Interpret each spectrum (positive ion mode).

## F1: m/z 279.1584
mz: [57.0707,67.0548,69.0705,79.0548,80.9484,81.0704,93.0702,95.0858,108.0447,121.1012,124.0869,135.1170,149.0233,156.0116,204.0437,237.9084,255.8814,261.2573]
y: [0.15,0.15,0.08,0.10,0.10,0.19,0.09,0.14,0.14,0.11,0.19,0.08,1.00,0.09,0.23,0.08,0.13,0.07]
ann: ["C4H9+","C5H7+","C5H9+","C6H7+",null,"C6H9+","C7H9+","C7H11+",null,"C9H13+",null,"C10H15+","C8H5O3+",null,null,null,null,null]
ID: Ion formula C16H23O4+; adduct and structure open. Estimated probability 1.00. Retention time: 6.6 min.
Structure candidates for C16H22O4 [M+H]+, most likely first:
- Dibutyl phthalate, CCCCOC(=O)c1ccccc1C(=O)OCCCC 14%
- Diisobutyl phthalate, CC(C)COC(=O)c1ccccc1C(=O)OCC(C)C 6%
- Octyl hydrogen phthalate, CCCCCCCCOC(=O)c1ccccc1C(=O)O 4%
- Butyl isobutyl phthalate, CCCCOC(=O)c1ccccc1C(=O)OCC(C)C 3%
- not listed 73%

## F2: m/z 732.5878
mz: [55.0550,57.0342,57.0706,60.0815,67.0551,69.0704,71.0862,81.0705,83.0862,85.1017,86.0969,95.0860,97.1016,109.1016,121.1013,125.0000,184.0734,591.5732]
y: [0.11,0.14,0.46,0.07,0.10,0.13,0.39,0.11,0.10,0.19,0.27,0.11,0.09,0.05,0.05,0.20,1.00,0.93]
ann: ["C4H7+","C3H5O+","C4H9+","C3H10N+","C5H7+","C5H9+","C5H11+","C6H9+","C6H11+","C6H13+","C5H12N+","C7H11+","C7H13+","C8H13+","C9H13+","C2H6O4P+","C5H15NO4P+","C39H75O3+"]
ID: Ion formula C41H83NO7P+; adduct and structure open. Estimated probability 0.93. Retention time: 5.5 min.

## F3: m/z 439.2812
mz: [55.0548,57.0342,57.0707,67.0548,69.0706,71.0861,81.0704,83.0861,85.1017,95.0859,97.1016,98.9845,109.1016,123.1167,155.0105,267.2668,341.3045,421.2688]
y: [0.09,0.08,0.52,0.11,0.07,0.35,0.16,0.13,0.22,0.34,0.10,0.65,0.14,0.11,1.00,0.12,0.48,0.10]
ann: ["C4H7+","C3H5O+","C4H9+","C5H7+","C5H9+","C5H11+","C6H9+","C6H11+","C6H13+","C7H11+","C7H13+","H4O4P+","C8H13+","C9H15+","C3H8O5P+",null,"C21H41O3+ (H3PO4 lost)",null]
ID: [M+H]+ of LPA 18:0, C21H43O7P. Estimated probability 0.93. Retention time: 5.7 min.

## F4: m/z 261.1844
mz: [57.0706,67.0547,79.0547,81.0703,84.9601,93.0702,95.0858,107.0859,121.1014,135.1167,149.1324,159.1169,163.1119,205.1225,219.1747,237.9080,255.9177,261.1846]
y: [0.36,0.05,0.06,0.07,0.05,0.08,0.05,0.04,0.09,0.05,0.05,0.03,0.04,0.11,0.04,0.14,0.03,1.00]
ann: ["C4H9+","C5H7+","C6H7+","C6H9+",null,"C7H9+","C7H11+","C8H11+","C9H13+","C10H15+","C11H17+","C12H15+","C11H15O+ (C6H10O lost)","C13H17O2+ (C4H8 lost)","C15H23O+ (C2H2O lost)",null,null,"C17H25O2+ (precursor)"]
ID: Ion formula C17H25O2+; adduct and structure open. Estimated probability 0.95. Retention time: 7.0 min.

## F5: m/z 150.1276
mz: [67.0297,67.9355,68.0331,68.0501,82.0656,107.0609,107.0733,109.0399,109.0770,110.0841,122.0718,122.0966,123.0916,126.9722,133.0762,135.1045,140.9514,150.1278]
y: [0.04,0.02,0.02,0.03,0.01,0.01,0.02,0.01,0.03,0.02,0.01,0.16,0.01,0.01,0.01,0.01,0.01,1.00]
ann: [null,null,null,"C4H6N+ (C6H10 lost)","C5H8N+ (C5H8 lost)",null,"C7H9N+•",null,null,null,null,"C8H12N+ (C2H4 lost)",null,null,null,null,null,"C10H16N+ (precursor)"]
ID: Ion formula C10H16N+; adduct and structure open. Estimated probability 1.00. Retention time: 5.5 min.

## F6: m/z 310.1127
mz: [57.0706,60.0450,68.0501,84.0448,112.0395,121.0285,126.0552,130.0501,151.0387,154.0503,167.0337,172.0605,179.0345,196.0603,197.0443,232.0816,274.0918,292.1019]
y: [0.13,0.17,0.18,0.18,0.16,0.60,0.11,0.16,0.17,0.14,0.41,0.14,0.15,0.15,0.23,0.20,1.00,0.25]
ann: [null,"C2H6NO+","C4H6N+","C4H6NO+","C5H6NO2+","C7H5O2+","C6H8NO2+","C5H8NO3+","C8H7O3+","C7H8NO3+","C8H7O4+","C7H10NO4+","C9H7O4+","C9H10NO4+","C9H9O5+","C9H14NO6+ (C2H6O3 lost)","C11H16NO7+ (2 H2O lost)",null]
ID: C11H19NO9, seen as [M+H]+. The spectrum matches N-acetylneuraminate, CC(=O)NC1C(O)CC(O)(C(=O)O)OC1C(O)C(O)CO (MSI level 2). Could also be Aceneuramic acid (CC(=O)NC(C(O)CC(=O)C(=O)O)C(O)C(O)C(O)CO). Retention time: 5.6 min.

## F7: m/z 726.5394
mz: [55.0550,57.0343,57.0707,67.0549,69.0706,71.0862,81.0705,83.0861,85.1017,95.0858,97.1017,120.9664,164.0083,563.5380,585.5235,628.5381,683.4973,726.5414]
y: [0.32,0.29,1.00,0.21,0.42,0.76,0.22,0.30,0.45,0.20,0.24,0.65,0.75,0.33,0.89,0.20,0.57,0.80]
ann: ["C4H7+","C3H5O+","C4H9+","C5H7+","C5H9+","C5H11+","C6H9+","C6H11+","C6H13+","C7H11+","C7H13+",null,"C2H8NNaO4P+","C35H72NaO3+","C37H70NaO3+",null,"C37H73NaO7P+ (C2H5N lost)","C39H78NNaO7P+ (precursor)"]
ID: Ion formula C39H78NNaO7P+; adduct and structure open. Class: Glycerophospholipids. Another ion of the same compound would help confirm this. Estimated probability 0.91. Retention time: 5.5 min.

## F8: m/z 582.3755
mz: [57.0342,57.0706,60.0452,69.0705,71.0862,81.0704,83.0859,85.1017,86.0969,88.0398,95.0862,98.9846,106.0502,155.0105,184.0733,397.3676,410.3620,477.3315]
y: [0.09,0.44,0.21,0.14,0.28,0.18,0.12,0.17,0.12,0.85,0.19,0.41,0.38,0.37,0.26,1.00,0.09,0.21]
ann: ["C3H5O+","C4H9+","C2H6NO+","C5H9+","C5H11+","C6H9+","C6H11+","C6H13+","C5H12N+","C3H6NO2+","C7H11+","H4O4P+","C3H8NO3+","C3H8O5P+","C5H15NO4P+","C25H49O3+",null,null]
ID: [M+H]+ of LPS 22:0, C28H56NO9P. Estimated probability 0.94. Retention time: 5.7 min.

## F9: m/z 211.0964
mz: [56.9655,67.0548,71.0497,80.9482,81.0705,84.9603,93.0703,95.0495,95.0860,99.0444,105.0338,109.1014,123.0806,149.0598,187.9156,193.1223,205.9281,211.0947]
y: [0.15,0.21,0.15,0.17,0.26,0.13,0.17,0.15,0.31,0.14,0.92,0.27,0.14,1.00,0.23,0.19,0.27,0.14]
ann: [null,"C5H7+","C4H7O+",null,"C6H9+",null,"C7H9+","C6H7O+","C7H11+","C5H7O2+","C7H5O+","C8H13+","C8H11O+ (C3H4O3 lost)","C9H9O2+ (C2H6O2 lost)",null,null,null,"C11H15O4+ (precursor)"]
ID: Likely formula C11H14O4 ([M+H]+, ion C11H15O4+). Estimated probability 0.99. Retention time: 6.6 min.
Structure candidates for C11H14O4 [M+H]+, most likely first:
- 2-(2-Hydroxyethoxy)ethyl benzoate, O=C(OCCOCCO)c1ccccc1 37%
- not listed 63%

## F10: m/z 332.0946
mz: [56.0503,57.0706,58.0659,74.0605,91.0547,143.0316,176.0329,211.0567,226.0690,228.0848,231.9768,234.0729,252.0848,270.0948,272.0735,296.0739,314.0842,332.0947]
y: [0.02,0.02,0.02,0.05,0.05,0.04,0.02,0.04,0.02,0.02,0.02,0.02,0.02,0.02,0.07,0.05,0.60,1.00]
ann: [null,null,null,null,null,"C4H8NaO4+",null,null,"C8H13NNaO5+",null,null,null,"C10H15NNaO5+ (CH4O4 lost)","C10H17NNaO6+ (CH2O3 lost)",null,null,"C11H17NNaO8+ (H2O lost)","C11H19NNaO9+ (precursor)"]
ID: Tentative: N-acetylneuraminate (C11H19NO9, [M+Na]+), CC(=O)NC1C(O)CC(O)(C(=O)O)OC1C(O)C(O)CO, or a close isomer. Retention time: 5.6 min.

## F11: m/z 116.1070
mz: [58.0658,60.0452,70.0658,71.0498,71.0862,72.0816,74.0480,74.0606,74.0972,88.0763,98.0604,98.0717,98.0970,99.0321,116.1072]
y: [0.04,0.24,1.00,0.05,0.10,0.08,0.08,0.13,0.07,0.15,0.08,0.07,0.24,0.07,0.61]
ann: ["C3H8N+ (C3H6O lost)","C2H6NO+ (C4H8 lost)","C4H8N+ (C2H6O lost)","C4H7O+ (C2H7N lost)","C5H11+ (CH3NO lost)","C4H10N+ (C2H4O lost)",null,"C3H8NO+ (C3H6 lost)","C4H12N+ (C2H2O lost)","C4H10NO+ (C2H4 lost)",null,null,"C6H12N+ (H2O lost)",null,"C6H14NO+ (precursor)"]
ID: Ion formula C6H14NO+; adduct and structure open. Estimated probability 1.00. Retention time: 5.1 min.

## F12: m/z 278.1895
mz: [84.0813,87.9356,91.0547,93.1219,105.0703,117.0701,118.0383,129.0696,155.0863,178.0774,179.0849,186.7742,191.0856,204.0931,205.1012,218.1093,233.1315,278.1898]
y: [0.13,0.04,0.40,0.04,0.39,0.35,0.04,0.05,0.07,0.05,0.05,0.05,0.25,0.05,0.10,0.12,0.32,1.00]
ann: ["C5H10N+",null,"C7H7+",null,"C8H9+","C9H9+",null,"C10H9+","C12H11+","C14H10+•",null,null,"C15H11+ (C5H13N lost)","C16H12+•","C16H13+ (C4H11N lost)","C17H14+•",null,"C20H24N+ (precursor)"]
ID: Ion formula C20H24N+; adduct and structure open. Class: Dibenzocycloheptenes. Estimated probability 1.00. Retention time: 5.2 min.

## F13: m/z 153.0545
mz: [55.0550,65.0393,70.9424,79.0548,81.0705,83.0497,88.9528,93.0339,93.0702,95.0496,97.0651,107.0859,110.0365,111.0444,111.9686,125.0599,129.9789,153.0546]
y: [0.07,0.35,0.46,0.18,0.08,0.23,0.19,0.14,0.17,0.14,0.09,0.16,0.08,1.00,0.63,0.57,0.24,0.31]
ann: ["C4H7+ (C4H2O3 lost)","C5H5+ (C3H4O3 lost)",null,"C6H7+ (C2H2O3 lost)","C6H9+ (C2O3 lost)","C5H7O+ (C3H2O2 lost)",null,"C6H5O+ (C2H4O2 lost)",null,"C6H7O+ (C2H2O2 lost)","C6H9O+ (C2O2 lost)",null,null,"C6H7O2+ (C2H2O lost)",null,"C7H9O2+ (CO lost)",null,"C8H9O3+ (precursor)"]
ID: Ion formula C8H9O3+; adduct and structure open. Estimated probability 0.99. Retention time: 6.6 min.

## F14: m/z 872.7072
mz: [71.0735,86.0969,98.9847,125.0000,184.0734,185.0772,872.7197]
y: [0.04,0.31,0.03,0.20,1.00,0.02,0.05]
ann: [null,"C5H12N+",null,"C2H6O4P+","C5H15NO4P+",null,"C50H99NO8P+ (precursor)"]
ID: Fragments are those of a phosphatidylcholine. Mass fits PC 42:1, C50H98NO8P, as [M+H]+. Retention time: 5.5 min.

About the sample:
Mass spectrometer: Q Exactive Plus
Sample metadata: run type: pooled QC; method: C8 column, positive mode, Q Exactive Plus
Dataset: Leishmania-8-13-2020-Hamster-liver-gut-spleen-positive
